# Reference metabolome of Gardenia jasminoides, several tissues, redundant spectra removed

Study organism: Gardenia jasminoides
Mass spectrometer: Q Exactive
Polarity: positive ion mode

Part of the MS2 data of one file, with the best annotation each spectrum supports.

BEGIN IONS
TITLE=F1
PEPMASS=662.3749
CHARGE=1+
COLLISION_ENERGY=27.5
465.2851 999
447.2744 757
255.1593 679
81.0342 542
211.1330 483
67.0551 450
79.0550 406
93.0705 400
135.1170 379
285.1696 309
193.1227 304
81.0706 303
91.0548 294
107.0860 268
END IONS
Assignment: Fragment formulas: 465.2851 C26H41O7+, 255.1593 C14H23O4+. Ion C32H56NO13+, likely [M+NH4]+ of C32H52O13; structure open. (p = 0.93)

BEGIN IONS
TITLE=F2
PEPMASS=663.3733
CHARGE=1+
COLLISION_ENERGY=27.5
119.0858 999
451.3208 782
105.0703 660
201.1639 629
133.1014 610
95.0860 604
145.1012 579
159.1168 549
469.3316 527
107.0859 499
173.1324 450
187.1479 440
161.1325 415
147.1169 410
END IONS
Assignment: Ion formula C36H55O11+; adduct and structure open. (p = 1.00)

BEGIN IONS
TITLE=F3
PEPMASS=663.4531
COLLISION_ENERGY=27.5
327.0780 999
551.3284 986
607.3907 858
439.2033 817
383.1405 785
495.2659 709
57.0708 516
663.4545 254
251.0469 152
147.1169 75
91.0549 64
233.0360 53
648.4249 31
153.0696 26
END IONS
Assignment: No annotation.

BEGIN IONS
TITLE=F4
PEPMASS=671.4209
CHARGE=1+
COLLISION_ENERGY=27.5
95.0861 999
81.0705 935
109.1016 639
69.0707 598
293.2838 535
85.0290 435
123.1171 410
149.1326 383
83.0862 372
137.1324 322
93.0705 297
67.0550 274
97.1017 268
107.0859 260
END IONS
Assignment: Ion C32H63O14+, likely [M+H]+ of C32H62O14; structure open. (p = 0.93)

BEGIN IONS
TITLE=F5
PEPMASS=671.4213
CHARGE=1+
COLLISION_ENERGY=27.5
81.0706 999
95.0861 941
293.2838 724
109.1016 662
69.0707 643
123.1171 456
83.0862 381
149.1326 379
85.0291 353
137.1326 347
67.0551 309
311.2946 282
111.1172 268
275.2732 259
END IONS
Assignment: Ion formula C32H63O14+; adduct and structure open. (p = 0.96)

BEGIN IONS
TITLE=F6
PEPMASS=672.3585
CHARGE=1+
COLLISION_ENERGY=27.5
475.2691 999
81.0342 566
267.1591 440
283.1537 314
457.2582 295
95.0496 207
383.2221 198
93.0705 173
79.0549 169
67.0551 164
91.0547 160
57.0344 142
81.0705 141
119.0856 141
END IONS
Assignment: Ion C33H54NO13+, likely [M+NH4]+ of C33H50O13; structure open. (p = 0.92)

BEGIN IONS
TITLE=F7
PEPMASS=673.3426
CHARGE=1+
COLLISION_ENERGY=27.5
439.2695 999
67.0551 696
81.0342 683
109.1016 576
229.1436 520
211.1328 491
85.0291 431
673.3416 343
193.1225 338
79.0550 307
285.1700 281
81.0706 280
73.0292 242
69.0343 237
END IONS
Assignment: Ion formula C33H53O14+; adduct and structure open. (p = 0.96)

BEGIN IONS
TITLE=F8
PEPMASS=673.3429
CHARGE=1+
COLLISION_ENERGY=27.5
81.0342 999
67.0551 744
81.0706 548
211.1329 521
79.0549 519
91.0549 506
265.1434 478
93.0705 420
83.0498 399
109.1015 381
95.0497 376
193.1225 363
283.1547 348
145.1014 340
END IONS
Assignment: Fragments: 211.1329 C12H19O3+, 81.0706 C6H9+, 81.0342 C5H5O+, 67.0551 C5H7+. Ion formula C33H53O14+; adduct and structure open. (p = 0.96)

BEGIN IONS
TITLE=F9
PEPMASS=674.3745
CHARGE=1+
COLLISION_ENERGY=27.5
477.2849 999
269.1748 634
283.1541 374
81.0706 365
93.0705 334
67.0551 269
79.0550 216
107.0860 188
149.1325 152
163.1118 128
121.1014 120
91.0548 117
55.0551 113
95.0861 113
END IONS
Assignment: Ion C33H56NO13+, likely [M+NH4]+ of C33H52O13; structure open. (p = 0.96)

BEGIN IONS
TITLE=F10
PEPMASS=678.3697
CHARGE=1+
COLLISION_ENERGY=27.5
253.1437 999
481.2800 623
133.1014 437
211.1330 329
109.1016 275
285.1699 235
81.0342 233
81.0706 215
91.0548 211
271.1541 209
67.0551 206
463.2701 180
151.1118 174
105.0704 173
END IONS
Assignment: Fragment formulas: 481.2800 C26H41O8+, 253.1437 C14H21O4+, 211.1330 C12H19O3+, 133.1014 C10H13+. Ion C32H56NO14+, likely [M+NH4]+ of C32H52O14; structure open. (p = 0.97)

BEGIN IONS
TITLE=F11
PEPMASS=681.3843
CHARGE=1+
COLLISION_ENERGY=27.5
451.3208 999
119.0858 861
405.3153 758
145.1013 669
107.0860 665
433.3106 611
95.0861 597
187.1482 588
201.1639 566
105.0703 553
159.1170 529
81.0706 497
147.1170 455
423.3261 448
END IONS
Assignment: Ion C36H57O12+, likely [M+H]+ of C36H56O12; structure open. (p = 0.92)

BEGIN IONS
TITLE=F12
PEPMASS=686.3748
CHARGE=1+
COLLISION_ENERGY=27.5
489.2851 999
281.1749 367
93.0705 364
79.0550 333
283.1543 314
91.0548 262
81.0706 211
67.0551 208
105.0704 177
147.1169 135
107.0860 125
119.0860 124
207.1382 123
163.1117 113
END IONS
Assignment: Ion C34H56NO13+, likely [M+NH4]+ of C34H52O13; structure open. (p = 0.91)

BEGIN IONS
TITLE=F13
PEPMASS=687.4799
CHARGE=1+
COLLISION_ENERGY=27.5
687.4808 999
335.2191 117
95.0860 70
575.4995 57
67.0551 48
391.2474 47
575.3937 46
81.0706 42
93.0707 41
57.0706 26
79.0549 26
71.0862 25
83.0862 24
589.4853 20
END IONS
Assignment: Peaks explained: 391.2474 C21H36NaO5+, 335.2191 C18H32NaO4+, 95.0860 C7H11+, 67.0551 C5H7+. Ion C39H68NaO8+, likely [M+Na]+ of C39H68O8; structure open. (p = 0.93)

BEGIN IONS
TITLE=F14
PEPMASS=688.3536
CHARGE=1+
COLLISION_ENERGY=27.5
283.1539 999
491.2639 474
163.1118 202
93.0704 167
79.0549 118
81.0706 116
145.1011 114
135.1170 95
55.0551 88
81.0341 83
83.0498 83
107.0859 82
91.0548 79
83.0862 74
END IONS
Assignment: Ion C33H54NO14+, likely [M+NH4]+ of C33H50O14; structure open. (p = 0.94)

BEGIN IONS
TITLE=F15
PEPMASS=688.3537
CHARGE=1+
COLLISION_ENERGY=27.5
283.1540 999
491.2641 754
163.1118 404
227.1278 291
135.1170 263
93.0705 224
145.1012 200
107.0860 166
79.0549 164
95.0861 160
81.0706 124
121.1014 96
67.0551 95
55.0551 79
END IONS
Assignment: Main product ions: 491.2641 C27H39O8+, 283.1540 C15H23O5+, 163.1118 C11H15O+. Ion C33H54NO14+, likely [M+NH4]+ of C33H50O14; structure open. (p = 0.94)

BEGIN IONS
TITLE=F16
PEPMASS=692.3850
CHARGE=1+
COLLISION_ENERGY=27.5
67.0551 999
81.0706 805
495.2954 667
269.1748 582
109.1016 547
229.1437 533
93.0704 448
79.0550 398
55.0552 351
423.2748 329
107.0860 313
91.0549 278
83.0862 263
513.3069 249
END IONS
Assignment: Ion C33H58NO14+, likely [M+NH4]+ of C33H54O14; structure open. (p = 0.95)

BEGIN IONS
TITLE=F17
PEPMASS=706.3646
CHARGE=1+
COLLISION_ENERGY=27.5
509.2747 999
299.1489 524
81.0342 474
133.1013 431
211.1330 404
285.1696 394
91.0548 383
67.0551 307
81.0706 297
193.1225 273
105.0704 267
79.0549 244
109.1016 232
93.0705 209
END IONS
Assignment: Ion C33H56NO15+, likely [M+NH4]+ of C33H52O15; structure open. (p = 0.98)

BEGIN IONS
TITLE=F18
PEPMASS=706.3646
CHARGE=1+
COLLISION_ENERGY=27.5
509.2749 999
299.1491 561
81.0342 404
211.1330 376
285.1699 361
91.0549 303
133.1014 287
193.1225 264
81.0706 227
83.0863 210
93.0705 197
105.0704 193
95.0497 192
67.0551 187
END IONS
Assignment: Assigned ions: 509.2749 C27H41O9+, 299.1491 C15H23O6+. Ion C33H56NO15+, likely [M+NH4]+ of C33H52O15; structure open. (p = 0.98)

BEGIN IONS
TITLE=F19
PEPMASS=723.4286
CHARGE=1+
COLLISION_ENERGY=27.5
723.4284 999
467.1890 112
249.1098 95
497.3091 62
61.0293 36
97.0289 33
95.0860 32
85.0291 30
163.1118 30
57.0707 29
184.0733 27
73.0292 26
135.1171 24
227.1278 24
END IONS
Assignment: Fragments: 497.3091 C25H46NaO8+, 467.1890 C21H32NaO10+, 249.1098 C12H18NaO4+, 61.0293 C2H5O2+. Ion C37H64NaO12+, likely [M+Na]+ of C37H64O12; structure open. (p = 0.95)

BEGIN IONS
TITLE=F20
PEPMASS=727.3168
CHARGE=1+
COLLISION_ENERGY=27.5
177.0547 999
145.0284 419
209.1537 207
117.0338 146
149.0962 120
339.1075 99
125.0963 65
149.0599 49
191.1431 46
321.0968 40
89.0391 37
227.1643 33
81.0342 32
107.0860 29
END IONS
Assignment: Ion formula C35H51O16+; adduct and structure open. (p = 0.95)

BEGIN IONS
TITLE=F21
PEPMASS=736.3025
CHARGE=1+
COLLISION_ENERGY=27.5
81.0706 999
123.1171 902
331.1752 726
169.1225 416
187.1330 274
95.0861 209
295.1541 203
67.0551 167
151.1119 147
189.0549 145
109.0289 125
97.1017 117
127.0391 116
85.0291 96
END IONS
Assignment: Fragments: 331.1752 C16H27O7+, 123.1171 C9H15+, 81.0706 C6H9+. Ion C32H50NO18+, likely [M+NH4]+ of C32H46O18; structure open. (p = 0.93)

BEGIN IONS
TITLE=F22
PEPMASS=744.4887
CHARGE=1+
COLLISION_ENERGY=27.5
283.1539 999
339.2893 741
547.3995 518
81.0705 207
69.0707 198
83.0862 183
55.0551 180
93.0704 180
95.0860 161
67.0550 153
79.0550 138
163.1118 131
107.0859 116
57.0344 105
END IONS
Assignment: Fragment formulas: 547.3995 C33H55O6+, 339.2893 C21H39O3+, 283.1539 C15H23O5+, 83.0862 C6H11+, 81.0705 C6H9+, 69.0707 C5H9+. Ion C39H70NO12+, likely [M+NH4]+ of C39H66O12; structure open. (p = 0.93)

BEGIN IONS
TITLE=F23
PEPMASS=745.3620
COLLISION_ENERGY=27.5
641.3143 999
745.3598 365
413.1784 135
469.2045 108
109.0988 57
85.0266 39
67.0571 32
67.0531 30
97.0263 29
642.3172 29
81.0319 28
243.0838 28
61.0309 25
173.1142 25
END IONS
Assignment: Not annotated.

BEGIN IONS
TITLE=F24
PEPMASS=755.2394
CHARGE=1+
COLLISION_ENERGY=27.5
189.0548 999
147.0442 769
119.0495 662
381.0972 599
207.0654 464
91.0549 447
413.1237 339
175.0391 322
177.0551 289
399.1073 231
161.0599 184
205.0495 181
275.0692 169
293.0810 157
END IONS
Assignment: Ion C34H43O19+, likely [M+H]+ of C34H42O19; structure open. (p = 0.84)

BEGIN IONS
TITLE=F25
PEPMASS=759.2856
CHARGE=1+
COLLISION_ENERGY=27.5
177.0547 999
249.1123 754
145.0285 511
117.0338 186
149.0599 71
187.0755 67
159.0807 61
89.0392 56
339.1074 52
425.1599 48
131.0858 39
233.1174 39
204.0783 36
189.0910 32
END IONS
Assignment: Fragments: 249.1123 C14H17O4+, 177.0547 C10H9O3+, 145.0285 C9H5O2+. Ion C38H47O16+, likely [M+H]+ of C38H46O16; structure open. Likely class: Lignan glycosides. (p = 0.94).
Ranked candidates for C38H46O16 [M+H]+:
- COc1cc(C=CC(=O)OCC2OC(OCC3C(Cc4cc(OC)c(O)c(OC)c4)COC3c3cc(OC)c(O)c(OC)c3)C(O)C(O)C2O)ccc1O, p=0.45
- none of these, p=0.55

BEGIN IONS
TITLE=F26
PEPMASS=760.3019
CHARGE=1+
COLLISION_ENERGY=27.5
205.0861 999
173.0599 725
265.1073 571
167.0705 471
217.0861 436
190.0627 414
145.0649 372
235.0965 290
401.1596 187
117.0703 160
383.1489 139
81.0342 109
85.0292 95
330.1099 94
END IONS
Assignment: Main product ions: 265.1073 C14H17O5+, 205.0861 C12H13O3+, 173.0599 C11H9O2+, 167.0705 C9H11O3+. [M+NH4]+, C34H46O18, COc1cc(C2OCC3C(c4cc(OC)c(OC5OC(CO)C(O)C(O)C5O)c(OC)c4)OCC23)cc(OC)c1OC1OC(CO)C(O)C(O)C1O, Eleutheroside E [level 2] No standard was run, so an isomer is possible. Belongs to Lignan glycosides.

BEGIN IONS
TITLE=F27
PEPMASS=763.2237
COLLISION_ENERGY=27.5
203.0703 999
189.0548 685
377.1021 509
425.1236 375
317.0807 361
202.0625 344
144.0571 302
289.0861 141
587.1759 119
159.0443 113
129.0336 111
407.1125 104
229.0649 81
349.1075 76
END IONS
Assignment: Not annotated.

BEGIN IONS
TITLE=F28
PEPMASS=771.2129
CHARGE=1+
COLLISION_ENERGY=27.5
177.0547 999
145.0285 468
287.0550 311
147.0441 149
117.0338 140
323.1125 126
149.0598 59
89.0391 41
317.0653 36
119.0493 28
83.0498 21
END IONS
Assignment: Ion formula C37H39O18+; adduct and structure open. Likely class: Flavonoids. (p = 0.99)

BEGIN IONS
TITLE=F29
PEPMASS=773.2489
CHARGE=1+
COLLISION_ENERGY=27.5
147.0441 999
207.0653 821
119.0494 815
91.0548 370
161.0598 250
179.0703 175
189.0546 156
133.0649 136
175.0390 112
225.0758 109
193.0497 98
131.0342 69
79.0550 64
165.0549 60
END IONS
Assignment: Ion formula C34H45O20+; adduct and structure open. Likely class: Prenol lipids. (p = 0.99)

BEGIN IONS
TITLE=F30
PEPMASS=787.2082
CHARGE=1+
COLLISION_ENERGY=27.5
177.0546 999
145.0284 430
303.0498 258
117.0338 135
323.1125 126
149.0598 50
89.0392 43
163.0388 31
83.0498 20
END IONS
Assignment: Main product ions: 177.0546 C10H9O3+, 145.0284 C9H5O2+. Ion formula C37H39O19+; adduct and structure open. Likely class: Flavonoids. (p = 0.95)

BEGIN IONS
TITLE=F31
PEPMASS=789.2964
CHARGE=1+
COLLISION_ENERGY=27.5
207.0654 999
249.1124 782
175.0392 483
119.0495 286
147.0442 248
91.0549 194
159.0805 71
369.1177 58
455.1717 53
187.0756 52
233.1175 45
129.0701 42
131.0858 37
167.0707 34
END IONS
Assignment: Ion C39H49O17+, likely [M+H]+ of C39H48O17; structure open. Likely class: Lignan glycosides. (p = 0.94).
Ranked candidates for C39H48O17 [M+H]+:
- COc1cc(C=CC(=O)OCC2OC(OCC3C(CO)Cc4cc(OC)c(O)c(OC)c4C3c3cc(OC)c(O)c(OC)c3)C(O)C(O)C2O)cc(OC)c1O, p=0.48
- COc1cc(C=CC(=O)OCC2OC(OCC3C(Cc4cc(OC)c(O)c(OC)c4)COC3c3cc(OC)c(O)c(OC)c3)C(O)C(O)C2O)cc(OC)c1O, p=0.06
- COc1cc(C=CC(=O)OCC2OC(OCC3C(OC)Cc4cc(OC)c(O)c(OC)c4C3c3cc(OC)c(O)c(OC)c3)C(O)C(O)C2O)cc(OC)c1O, p=0.06
- none of these, p=0.40

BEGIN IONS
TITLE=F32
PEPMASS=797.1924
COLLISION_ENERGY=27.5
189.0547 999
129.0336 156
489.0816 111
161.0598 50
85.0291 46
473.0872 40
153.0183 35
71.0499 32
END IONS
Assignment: No annotation.

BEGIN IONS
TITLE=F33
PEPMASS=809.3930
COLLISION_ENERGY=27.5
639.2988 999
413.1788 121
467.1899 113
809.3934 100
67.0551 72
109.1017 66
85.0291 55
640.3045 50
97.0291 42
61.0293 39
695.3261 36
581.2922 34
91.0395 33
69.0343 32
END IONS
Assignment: Not annotated.
